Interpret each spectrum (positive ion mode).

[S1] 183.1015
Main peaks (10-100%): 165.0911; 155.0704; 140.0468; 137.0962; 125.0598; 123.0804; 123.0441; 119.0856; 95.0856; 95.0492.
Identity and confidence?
The ion is C10H15O3+. tR 143 s.
Peak formulas, by exact mass: m/z 165.0911 C10H13O2+ (loss of H2O) | m/z 155.0704 C8H11O3+ (loss of C2H4) | m/z 140.0468 C7H8O3+• | m/z 137.0962 C9H13O+ (loss of CH2O2) | m/z 125.0598 C7H9O2+ (loss of C3H6O) | m/z 123.0441 C7H7O2+ (loss of C3H8O) | m/z 119.0856 C9H11+ (loss of CH2O2 + H2O) | m/z 95.0856 C7H11+ (loss of C3H4O3) | m/z 95.0492 C6H7O+ (loss of C4H8O2)

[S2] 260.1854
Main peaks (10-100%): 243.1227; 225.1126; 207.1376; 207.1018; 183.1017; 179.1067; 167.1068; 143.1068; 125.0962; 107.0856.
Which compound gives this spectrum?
Likely formula C13H22O4 ([M+NH4]+, ion C13H26NO4+). tR 145 s.
Peak formulas, by exact mass: m/z 207.1376 C13H19O2+ (loss of 2 H2O + NH3) | m/z 183.1017 C10H15O3+ (loss of C3H11NO) | m/z 179.1067 C11H15O2+ (loss of C2H11NO2) | m/z 167.1068 C10H15O2+ (loss of C3H11NO2) | m/z 143.1068 C8H15O2+ | m/z 107.0856 C8H11+

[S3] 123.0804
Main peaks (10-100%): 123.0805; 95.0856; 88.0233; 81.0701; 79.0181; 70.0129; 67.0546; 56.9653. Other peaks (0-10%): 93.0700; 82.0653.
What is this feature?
Likely formula C8H10O ([M+H]+, ion C8H11O+). tR 146 s.
Peak formulas, by exact mass: m/z 95.0856 C7H11+ (loss of CO) | m/z 93.0700 C7H9+ (loss of CH2O) | m/z 81.0701 C6H9+ (loss of C2H2O) | m/z 79.0181 C5H3O+ (loss of C3H8) | m/z 67.0546 C5H7+ (loss of C3H4O)

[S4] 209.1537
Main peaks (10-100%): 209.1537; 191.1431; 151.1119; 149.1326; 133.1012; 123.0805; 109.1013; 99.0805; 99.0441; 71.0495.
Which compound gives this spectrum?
The ion is C13H21O2+. tR 148 s.
Peak formulas, by exact mass: m/z 209.1537 C13H21O2+ precursor | m/z 191.1431 C13H19O+ (loss of H2O) | m/z 151.1119 C10H15O+ (loss of C3H6O) | m/z 149.1326 C11H17+ (loss of C2H4O2) | m/z 109.1013 C8H13+ | m/z 99.0805 C6H11O+ | m/z 99.0441 C5H7O2+ | m/z 71.0495 C4H7O+

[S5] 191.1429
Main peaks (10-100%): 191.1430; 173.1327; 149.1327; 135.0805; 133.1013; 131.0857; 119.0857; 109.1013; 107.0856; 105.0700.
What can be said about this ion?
The ion is C13H19O+. tR 151 s.
Peak formulas, by exact mass: m/z 191.1430 C13H19O+ precursor | m/z 173.1327 C13H17+ (loss of H2O) | m/z 149.1327 C11H17+ (loss of C2H2O) | m/z 135.0805 C9H11O+ (loss of C4H8) | m/z 131.0857 C10H11+ (loss of C3H8O) | m/z 119.0857 C9H11+ (loss of C4H8O) | m/z 109.1013 C8H13+ (loss of C5H6O) | m/z 107.0856 C8H11+ (loss of C5H8O) | m/z 105.0700 C8H9+ (loss of C5H10O)

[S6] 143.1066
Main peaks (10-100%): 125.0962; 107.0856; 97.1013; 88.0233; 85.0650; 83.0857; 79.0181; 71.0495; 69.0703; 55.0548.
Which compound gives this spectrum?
The ion is C8H15O2+. tR 151 s.
Peak formulas, by exact mass: m/z 107.0856 C8H11+ (loss of 2 H2O) | m/z 97.1013 C7H13+ (loss of CH2O2) | m/z 85.0650 C5H9O+ (loss of C3H6O) | m/z 83.0857 C6H11+ (loss of C2H4O2) | m/z 71.0495 C4H7O+ (loss of C4H8O) | m/z 69.0703 C5H9+ (loss of C3H6O2) | m/z 55.0548 C4H7+ (loss of C4H8O2)

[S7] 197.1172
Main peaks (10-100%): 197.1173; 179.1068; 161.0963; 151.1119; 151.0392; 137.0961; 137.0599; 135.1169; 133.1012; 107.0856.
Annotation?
Putatively Loliolide (C11H16O3, [M+H]+): CC1(C)CC(O)CC2(C)OC(=O)C=C12 Regioisomers cannot be ruled out by MS2. Belongs to Benzofurans. tR 152 s.
Peak formulas, by exact mass: m/z 197.1173 C11H17O3+ precursor | m/z 179.1068 C11H15O2+ (loss of H2O) | m/z 161.0963 C11H13O+ (loss of 2 H2O) | m/z 151.1119 C10H15O+ (loss of CH2O2) | m/z 137.0961 C9H13O+ (loss of C2H4O2) | m/z 137.0599 C8H9O2+ (loss of C3H8O) | m/z 107.0856 C8H11+ (loss of C3H6O3)

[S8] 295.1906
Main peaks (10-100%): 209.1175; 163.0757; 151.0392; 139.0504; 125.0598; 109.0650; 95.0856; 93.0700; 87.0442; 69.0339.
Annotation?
Likely formula C17H26O4 ([M+H]+, ion C17H27O4+). tR 157 s.
Peak formulas, by exact mass: m/z 209.1175 C12H17O3+ (loss of C5H10O) | m/z 163.0757 C10H11O2+ | m/z 151.0392 C8H7O3+ | m/z 125.0598 C7H9O2+ | m/z 109.0650 C7H9O+ | m/z 95.0856 C7H11+ | m/z 93.0700 C7H9+ | m/z 87.0442 C4H7O2+ | m/z 69.0339 C4H5O+
Chance of each structure for C17H26O4 [M+H]+: Phytuberin, CC(=O)OC(C)(C)C1CCC2(C)COC3(C)C=COC23C1 (0.06) | C=C(C)CCC1OC2CC3OCC=C(C)C3OC2CC1O (0.04) | not listed (0.90)

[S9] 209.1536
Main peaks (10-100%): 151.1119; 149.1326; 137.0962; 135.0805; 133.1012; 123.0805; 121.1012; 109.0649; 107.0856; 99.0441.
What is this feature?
The ion is C13H21O2+. tR 159 s.
Peak formulas, by exact mass: m/z 151.1119 C10H15O+ (loss of C3H6O) | m/z 149.1326 C11H17+ (loss of C2H4O2) | m/z 137.0962 C9H13O+ (loss of C4H8O) | m/z 135.0805 C9H11O+ (loss of C4H10O) | m/z 109.0649 C7H9O+ | m/z 107.0856 C8H11+ | m/z 99.0441 C5H7O2+

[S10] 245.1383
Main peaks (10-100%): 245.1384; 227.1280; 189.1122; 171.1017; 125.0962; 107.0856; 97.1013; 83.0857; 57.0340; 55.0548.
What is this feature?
The ion is C12H21O5+. tR 160 s.
Peak formulas, by exact mass: m/z 245.1384 C12H21O5+ precursor | m/z 227.1280 C12H19O4+ (loss of H2O) | m/z 189.1122 C9H17O4+ (loss of C3H4O) | m/z 171.1017 C9H15O3+ (loss of C3H6O2) | m/z 107.0856 C8H11+ | m/z 97.1013 C7H13+ | m/z 83.0857 C6H11+ | m/z 57.0340 C3H5O+ | m/z 55.0548 C4H7+

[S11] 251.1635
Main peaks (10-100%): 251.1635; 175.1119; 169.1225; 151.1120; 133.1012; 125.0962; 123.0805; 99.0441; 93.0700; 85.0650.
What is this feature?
The ion is C15H23O3+. tR 163 s.
Peak formulas, by exact mass: m/z 251.1635 C15H23O3+ precursor | m/z 175.1119 C12H15O+ (loss of C3H8O2) | m/z 169.1225 C10H17O2+ (loss of C5H6O) | m/z 151.1120 C10H15O+ | m/z 99.0441 C5H7O2+ | m/z 93.0700 C7H9+ | m/z 85.0650 C5H9O+

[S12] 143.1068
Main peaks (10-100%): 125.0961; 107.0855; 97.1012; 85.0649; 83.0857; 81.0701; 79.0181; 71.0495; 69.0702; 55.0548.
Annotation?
The ion is C8H15O2+. tR 166 s.
Peak formulas, by exact mass: m/z 107.0855 C8H11+ (loss of 2 H2O) | m/z 97.1012 C7H13+ (loss of CH2O2) | m/z 85.0649 C5H9O+ (loss of C3H6O) | m/z 83.0857 C6H11+ (loss of C2H4O2) | m/z 81.0701 C6H9+ (loss of C2H6O2) | m/z 71.0495 C4H7O+ (loss of C4H8O) | m/z 69.0702 C5H9+ (loss of C3H6O2) | m/z 55.0548 C4H7+ (loss of C4H8O2)

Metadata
Organism or sample type: Homo sapiens
Mass spectrometer: Q Exactive
Study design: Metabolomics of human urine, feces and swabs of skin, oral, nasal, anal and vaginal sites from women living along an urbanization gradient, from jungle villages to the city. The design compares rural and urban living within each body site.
Run details: material: feces; clinical group: healthy; method: C18 positive ESI, Q Exactive; extract: ethanol-water (9:1)
Project: Amerindians UrbanizationGradient
Tags: feces, urine, skin, urban
